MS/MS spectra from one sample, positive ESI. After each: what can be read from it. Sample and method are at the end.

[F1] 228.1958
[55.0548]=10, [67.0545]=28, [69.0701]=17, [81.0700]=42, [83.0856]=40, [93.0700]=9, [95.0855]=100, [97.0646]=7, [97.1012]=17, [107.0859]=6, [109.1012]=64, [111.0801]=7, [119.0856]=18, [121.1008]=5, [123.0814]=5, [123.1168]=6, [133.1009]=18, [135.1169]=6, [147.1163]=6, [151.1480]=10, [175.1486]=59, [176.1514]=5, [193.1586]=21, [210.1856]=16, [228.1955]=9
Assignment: Ion formula C13H26NO2+; adduct and structure open. Elutes at 10.3 min.
Peak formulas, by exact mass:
- 55.0548: C4H7+
- 67.0545: C5H7+
- 69.0701: C5H9+
- 81.0700: C6H9+
- 83.0856: C6H11+
- 93.0700: C7H9+
- 95.0855: C7H11+
- 97.0646: C6H9O+
- 97.1012: C7H13+
- 107.0859: C8H11+
- 109.1012: C8H13+
- 111.0801: C7H11O+
- 119.0856: C9H11+
- 121.1008: C9H13+
- 123.0814: C8H11O+
- 123.1168: C9H15+
- 133.1009: C10H13+ loss of C3H13NO2
- 135.1169: C10H15+ loss of C3H11NO2
- 147.1163: C11H15+ loss of C2H11NO2
- 151.1480: C11H19+ loss of C2H7NO2
- 175.1486: C13H19+ loss of 2 H2O + NH3
- 193.1586: C13H21O+ loss of H2O + NH3
- 210.1856: C13H24NO+ loss of H2O
- 228.1955: C13H26NO2+ (precursor)

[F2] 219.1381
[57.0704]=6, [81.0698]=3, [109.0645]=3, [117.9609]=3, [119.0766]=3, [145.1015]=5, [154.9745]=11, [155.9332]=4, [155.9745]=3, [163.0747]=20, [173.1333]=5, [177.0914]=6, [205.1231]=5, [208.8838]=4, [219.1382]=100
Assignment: Ion formula C14H19O2+; adduct and structure open. Elutes at 10.4 min.
Peak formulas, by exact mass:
- 57.0704: C4H9+
- 81.0698: C6H9+
- 109.0645: C7H9O+
- 145.1015: C11H13+ loss of C3H6O2
- 163.0747: C10H11O2+ loss of C4H8
- 173.1333: C13H17+ loss of CH2O2
- 177.0914: C11H13O2+ loss of C3H6
- 205.1231: C13H17O2+ loss of CH2
- 219.1382: C14H19O2+ (precursor)

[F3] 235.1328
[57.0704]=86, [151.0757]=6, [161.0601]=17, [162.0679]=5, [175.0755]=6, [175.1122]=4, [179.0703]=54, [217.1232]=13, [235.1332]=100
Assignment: Ion formula C14H19O3+; adduct and structure open. Elutes at 10.4 min.
Peak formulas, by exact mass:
- 57.0704: C4H9+
- 151.0757: C9H11O2+ loss of C5H8O
- 161.0601: C10H9O2+ loss of C4H10O
- 175.0755: C11H11O2+ loss of C3H8O
- 175.1122: C12H15O+ loss of C2H4O2
- 179.0703: C10H11O3+ loss of C4H8
- 217.1232: C14H17O2+ loss of H2O
- 235.1332: C14H19O3+ (precursor)

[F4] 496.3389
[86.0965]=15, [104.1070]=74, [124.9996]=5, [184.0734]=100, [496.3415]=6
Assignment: Level 3: LPC 16:0 | C24H50NO7P | [M+H]+. Elutes at 10.5 min.
Peak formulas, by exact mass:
- 86.0965: C5H12N+
- 104.1070: C5H14NO+
- 124.9996: C2H6O4P+
- 184.0734: C5H15NO4P+
- 496.3415: C24H51NO7P+ (precursor)

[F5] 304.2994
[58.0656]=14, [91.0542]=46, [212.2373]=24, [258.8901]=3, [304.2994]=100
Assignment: Ion formula C21H38N+; adduct and structure open. Class: Benzene and substituted derivatives. Elutes at 10.5 min.
Peak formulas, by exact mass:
- 58.0656: C3H8N+
- 91.0542: C7H7+
- 212.2373: C14H30N+ loss of C7H8
- 304.2994: C21H38N+ (precursor)

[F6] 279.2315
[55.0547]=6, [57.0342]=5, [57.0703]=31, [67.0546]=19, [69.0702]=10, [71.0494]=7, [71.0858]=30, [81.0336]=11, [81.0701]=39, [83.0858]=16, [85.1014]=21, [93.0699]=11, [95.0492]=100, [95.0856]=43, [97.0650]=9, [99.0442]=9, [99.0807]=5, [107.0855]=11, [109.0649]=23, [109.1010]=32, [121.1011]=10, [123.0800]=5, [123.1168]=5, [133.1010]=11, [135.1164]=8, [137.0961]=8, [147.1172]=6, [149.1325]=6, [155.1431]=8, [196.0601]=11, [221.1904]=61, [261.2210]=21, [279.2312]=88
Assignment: Ion formula C18H31O2+; adduct and structure open. Elutes at 10.5 min.
Peak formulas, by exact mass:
- 55.0547: C4H7+
- 57.0342: C3H5O+
- 57.0703: C4H9+
- 67.0546: C5H7+
- 69.0702: C5H9+
- 71.0494: C4H7O+
- 71.0858: C5H11+
- 81.0336: C5H5O+
- 81.0701: C6H9+
- 83.0858: C6H11+
- 85.1014: C6H13+
- 93.0699: C7H9+
- 95.0492: C6H7O+
- 95.0856: C7H11+
- 97.0650: C6H9O+
- 99.0442: C5H7O2+
- 99.0807: C6H11O+
- 107.0855: C8H11+
- 109.0649: C7H9O+
- 109.1010: C8H13+
- 121.1011: C9H13+
- 123.0800: C8H11O+
- 123.1168: C9H15+
- 133.1010: C10H13+
- 135.1164: C10H15+
- 137.0961: C9H13O+
- 147.1172: C11H15+
- 149.1325: C11H17+
- 155.1431: C10H19O+
- 221.1904: C15H25O+ loss of C3H6O
- 261.2210: C18H29O+ loss of H2O
- 279.2312: C18H31O2+ (precursor)

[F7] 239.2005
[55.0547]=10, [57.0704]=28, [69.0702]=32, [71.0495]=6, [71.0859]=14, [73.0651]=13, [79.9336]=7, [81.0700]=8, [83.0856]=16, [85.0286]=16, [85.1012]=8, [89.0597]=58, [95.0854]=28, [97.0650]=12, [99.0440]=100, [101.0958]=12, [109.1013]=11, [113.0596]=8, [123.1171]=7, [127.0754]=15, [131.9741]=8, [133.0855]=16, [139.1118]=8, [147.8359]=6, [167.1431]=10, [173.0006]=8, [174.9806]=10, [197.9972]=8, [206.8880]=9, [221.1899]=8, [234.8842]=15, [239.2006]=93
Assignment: Ion formula C15H27O2+; adduct and structure open. Elutes at 10.6 min.
Peak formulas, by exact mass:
- 55.0547: C4H7+
- 57.0704: C4H9+
- 69.0702: C5H9+
- 71.0495: C4H7O+
- 71.0859: C5H11+
- 73.0651: C4H9O+
- 81.0700: C6H9+
- 83.0856: C6H11+
- 85.0286: C4H5O2+
- 85.1012: C6H13+
- 95.0854: C7H11+
- 97.0650: C6H9O+
- 99.0440: C5H7O2+
- 101.0958: C6H13O+
- 109.1013: C8H13+
- 113.0596: C6H9O2+
- 123.1171: C9H15+
- 127.0754: C7H11O2+
- 139.1118: C9H15O+
- 167.1431: C11H19O+ loss of C4H8O
- 221.1899: C15H25O+ loss of H2O
- 239.2006: C15H27O2+ (precursor)

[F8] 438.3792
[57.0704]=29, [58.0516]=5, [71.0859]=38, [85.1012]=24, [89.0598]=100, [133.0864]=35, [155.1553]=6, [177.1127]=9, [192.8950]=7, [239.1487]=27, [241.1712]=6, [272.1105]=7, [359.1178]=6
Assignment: Ion C23H52NO6+, likely [M+NH4]+ of C23H48O6; structure open. Class: Organooxygen compounds. Elutes at 10.7 min.
Peak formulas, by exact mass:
- 57.0704: C4H9+
- 71.0859: C5H11+
- 85.1012: C6H13+
- 239.1487: C10H23O6+
Chance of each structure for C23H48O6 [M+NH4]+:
- 30% 2-[2-[2-[2-(2-tridecoxyethoxy)ethoxy]ethoxy]ethoxy]ethanol, CCCCCCCCCCCCCOCCOCCOCCOCCOCCO
- 70% none of these

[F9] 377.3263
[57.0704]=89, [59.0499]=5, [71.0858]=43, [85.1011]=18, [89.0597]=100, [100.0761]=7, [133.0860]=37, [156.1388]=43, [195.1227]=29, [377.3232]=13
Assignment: Ion C21H45O5+, likely [M+H]+ of C21H44O5; structure open. Class: Organooxygen compounds. Elutes at 10.7 min.
Peak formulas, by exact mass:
- 57.0704: C4H9+
- 59.0499: C3H7O+
- 71.0858: C5H11+
- 85.1011: C6H13+
- 195.1227: C8H19O5+
- 377.3232: C21H45O5+ (precursor)
Chance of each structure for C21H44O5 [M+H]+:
- 48% 2-[2-[2-(2-tridecoxyethoxy)ethoxy]ethoxy]ethanol, CCCCCCCCCCCCCOCCOCCOCCOCCO
- 52% none of these

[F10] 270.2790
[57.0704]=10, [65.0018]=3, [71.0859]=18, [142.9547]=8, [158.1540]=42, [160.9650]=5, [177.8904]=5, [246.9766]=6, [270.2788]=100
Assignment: Ion C17H36NO+, likely [M+H]+ of C17H35NO; structure open. Elutes at 10.8 min.
Peak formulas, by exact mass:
- 57.0704: C4H9+
- 71.0859: C5H11+
- 158.1540: C9H20NO+
- 270.2788: C17H36NO+ (precursor)

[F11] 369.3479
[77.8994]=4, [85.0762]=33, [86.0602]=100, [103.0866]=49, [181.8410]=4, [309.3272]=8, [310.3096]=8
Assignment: Ion C22H45N2O2+, likely [M+H]+ of C22H44N2O2; structure open. Elutes at 10.8 min.
Peak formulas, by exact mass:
- 85.0762: C4H9N2+
- 86.0602: C4H8NO+
- 103.0866: C4H11N2O+
- 309.3272: C20H41N2+ loss of C2H4O2
- 310.3096: C20H40NO+ loss of C2H5NO
Chance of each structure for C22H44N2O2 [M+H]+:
- 17% CCCCCCCCCCCCCCCCCC(=O)NCCNC(C)=O (in silico)
- 83% none of these

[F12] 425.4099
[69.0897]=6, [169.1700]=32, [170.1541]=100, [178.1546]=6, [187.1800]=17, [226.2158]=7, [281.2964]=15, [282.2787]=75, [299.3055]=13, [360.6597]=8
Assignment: Ion C26H53N2O2+, likely [M+H]+ of C26H52N2O2; structure open. Elutes at 11.0 min.
Peak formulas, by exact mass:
- 169.1700: C10H21N2+
- 170.1541: C10H20NO+
- 187.1800: C10H23N2O+
- 226.2158: C14H28NO+
- 281.2964: C18H37N2+
- 282.2787: C18H36NO+
- 299.3055: C18H39N2O+
Chance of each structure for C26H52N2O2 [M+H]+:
- 20% CCCCCCCCCCCCCCCC(=O)NCCNC(=O)CCCCCCC (in silico)
- 80% none of these

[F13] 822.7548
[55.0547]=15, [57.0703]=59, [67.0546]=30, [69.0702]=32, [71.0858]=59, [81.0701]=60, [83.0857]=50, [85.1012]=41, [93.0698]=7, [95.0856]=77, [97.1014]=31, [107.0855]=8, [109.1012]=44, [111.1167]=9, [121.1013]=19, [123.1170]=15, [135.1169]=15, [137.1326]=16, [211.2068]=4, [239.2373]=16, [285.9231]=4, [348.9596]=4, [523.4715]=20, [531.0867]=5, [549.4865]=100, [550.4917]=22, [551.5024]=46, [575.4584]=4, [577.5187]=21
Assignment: triacylglycerol; TG 48:1; C51H96O6; [M+NH4]+. Elutes at 11.2 min.
Peak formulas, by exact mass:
- 55.0547: C4H7+
- 57.0703: C4H9+
- 67.0546: C5H7+
- 69.0702: C5H9+
- 71.0858: C5H11+
- 81.0701: C6H9+
- 83.0857: C6H11+
- 85.1012: C6H13+
- 93.0698: C7H9+
- 95.0856: C7H11+
- 97.1014: C7H13+
- 107.0855: C8H11+
- 109.1012: C8H13+
- 111.1167: C8H15+
- 121.1013: C9H13+
- 123.1170: C9H15+
- 135.1169: C10H15+
- 137.1326: C10H17+
- 211.2068: C14H27O+
- 239.2373: C16H31O+
- 523.4715: C33H63O4+
- 549.4865: C35H65O4+
- 551.5024: C35H67O4+
- 577.5187: C37H69O4+

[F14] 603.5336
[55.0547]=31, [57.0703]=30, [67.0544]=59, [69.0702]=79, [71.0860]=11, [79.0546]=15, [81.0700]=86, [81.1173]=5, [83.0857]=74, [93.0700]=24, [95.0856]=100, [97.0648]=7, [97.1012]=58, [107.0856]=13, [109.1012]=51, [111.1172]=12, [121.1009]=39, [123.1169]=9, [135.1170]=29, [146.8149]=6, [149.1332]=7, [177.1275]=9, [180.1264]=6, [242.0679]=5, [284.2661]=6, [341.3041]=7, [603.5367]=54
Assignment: Ion C39H71O4+, likely [M+H-H2O]+ of C39H72O5; structure open. Class: Glycerolipids. Elutes at 11.2 min.
Peak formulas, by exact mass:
- 55.0547: C4H7+
- 57.0703: C4H9+
- 67.0544: C5H7+
- 69.0702: C5H9+
- 71.0860: C5H11+
- 79.0546: C6H7+
- 81.0700: C6H9+
- 83.0857: C6H11+
- 93.0700: C7H9+
- 95.0856: C7H11+
- 97.0648: C6H9O+
- 97.1012: C7H13+
- 107.0856: C8H11+
- 109.1012: C8H13+
- 111.1172: C8H15+
- 121.1009: C9H13+
- 123.1169: C9H15+
- 135.1170: C10H15+
- 149.1332: C11H17+
- 177.1275: C12H17O+
- 341.3041: C21H41O3+
- 603.5367: C39H71O4+ (precursor)

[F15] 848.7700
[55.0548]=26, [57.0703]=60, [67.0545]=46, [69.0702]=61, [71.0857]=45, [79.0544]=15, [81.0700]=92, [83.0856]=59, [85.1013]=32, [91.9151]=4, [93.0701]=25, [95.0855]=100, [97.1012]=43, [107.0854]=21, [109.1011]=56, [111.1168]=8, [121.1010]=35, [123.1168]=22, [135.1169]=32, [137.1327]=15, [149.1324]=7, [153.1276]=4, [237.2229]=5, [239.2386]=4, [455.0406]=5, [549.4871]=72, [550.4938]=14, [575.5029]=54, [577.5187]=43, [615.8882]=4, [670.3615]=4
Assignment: triacylglycerol; TG 50:2; C53H98O6; [M+NH4]+. Elutes at 11.5 min.
Peak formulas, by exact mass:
- 55.0548: C4H7+
- 57.0703: C4H9+
- 67.0545: C5H7+
- 69.0702: C5H9+
- 71.0857: C5H11+
- 79.0544: C6H7+
- 81.0700: C6H9+
- 83.0856: C6H11+
- 85.1013: C6H13+
- 93.0701: C7H9+
- 95.0855: C7H11+
- 97.1012: C7H13+
- 107.0854: C8H11+
- 109.1011: C8H13+
- 111.1168: C8H15+
- 121.1010: C9H13+
- 123.1168: C9H15+
- 135.1169: C10H15+
- 137.1327: C10H17+
- 149.1324: C11H17+
- 153.1276: C10H17O+
- 549.4871: C35H65O4+
- 575.5029: C37H67O4+
- 577.5187: C37H69O4+

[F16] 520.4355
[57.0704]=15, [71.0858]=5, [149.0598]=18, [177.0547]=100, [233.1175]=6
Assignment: Ion C32H58NO4+, likely [M+NH4]+ of C32H54O4; structure open. Elutes at 11.6 min.
Peak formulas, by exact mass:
- 57.0704: C4H9+
- 71.0858: C5H11+
- 149.0598: C9H9O2+
- 177.0547: C10H9O3+
- 233.1175: C14H17O3+

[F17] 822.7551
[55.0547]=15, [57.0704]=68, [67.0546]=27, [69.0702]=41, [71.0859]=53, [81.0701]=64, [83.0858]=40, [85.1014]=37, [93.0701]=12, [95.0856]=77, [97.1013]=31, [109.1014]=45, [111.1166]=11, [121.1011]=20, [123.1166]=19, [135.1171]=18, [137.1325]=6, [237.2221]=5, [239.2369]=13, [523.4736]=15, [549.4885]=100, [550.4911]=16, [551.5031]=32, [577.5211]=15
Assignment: triacylglycerol; TG 48:1; C51H96O6; [M+NH4]+. Elutes at 11.7 min.
Peak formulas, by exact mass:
- 55.0547: C4H7+
- 57.0704: C4H9+
- 67.0546: C5H7+
- 69.0702: C5H9+
- 71.0859: C5H11+
- 81.0701: C6H9+
- 83.0858: C6H11+
- 85.1014: C6H13+
- 93.0701: C7H9+
- 95.0856: C7H11+
- 97.1013: C7H13+
- 109.1014: C8H13+
- 111.1166: C8H15+
- 121.1011: C9H13+
- 123.1166: C9H15+
- 135.1171: C10H15+
- 137.1325: C10H17+
- 237.2221: C16H29O+
- 239.2369: C16H31O+
- 523.4736: C33H63O4+
- 549.4885: C35H65O4+
- 551.5031: C35H67O4+
- 577.5211: C37H69O4+

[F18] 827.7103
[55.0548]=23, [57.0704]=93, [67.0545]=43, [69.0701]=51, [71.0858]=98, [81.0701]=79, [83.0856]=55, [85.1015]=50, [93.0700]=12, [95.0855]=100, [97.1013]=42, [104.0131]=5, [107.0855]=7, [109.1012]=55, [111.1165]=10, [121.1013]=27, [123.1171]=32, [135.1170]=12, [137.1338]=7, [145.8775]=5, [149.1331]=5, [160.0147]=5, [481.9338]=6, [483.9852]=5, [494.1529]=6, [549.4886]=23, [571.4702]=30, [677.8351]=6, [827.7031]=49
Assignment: Ion C51H96NaO6+, likely [M+Na]+ of C51H96O6; structure open. Class: Glycerolipids. Elutes at 12.1 min.
Peak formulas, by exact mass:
- 55.0548: C4H7+
- 57.0704: C4H9+
- 67.0545: C5H7+
- 69.0701: C5H9+
- 71.0858: C5H11+
- 81.0701: C6H9+
- 83.0856: C6H11+
- 85.1015: C6H13+
- 93.0700: C7H9+
- 95.0855: C7H11+
- 97.1013: C7H13+
- 107.0855: C8H11+
- 109.1012: C8H13+
- 111.1165: C8H15+
- 121.1013: C9H13+
- 123.1171: C9H15+
- 135.1170: C10H15+
- 149.1331: C11H17+
- 571.4702: C35H64NaO4+
- 827.7031: C51H96NaO6+ (precursor)

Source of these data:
Acquired on: Q Exactive
This injection: run type: blank
Dataset: ABX 3D Mouse Plates 22-28
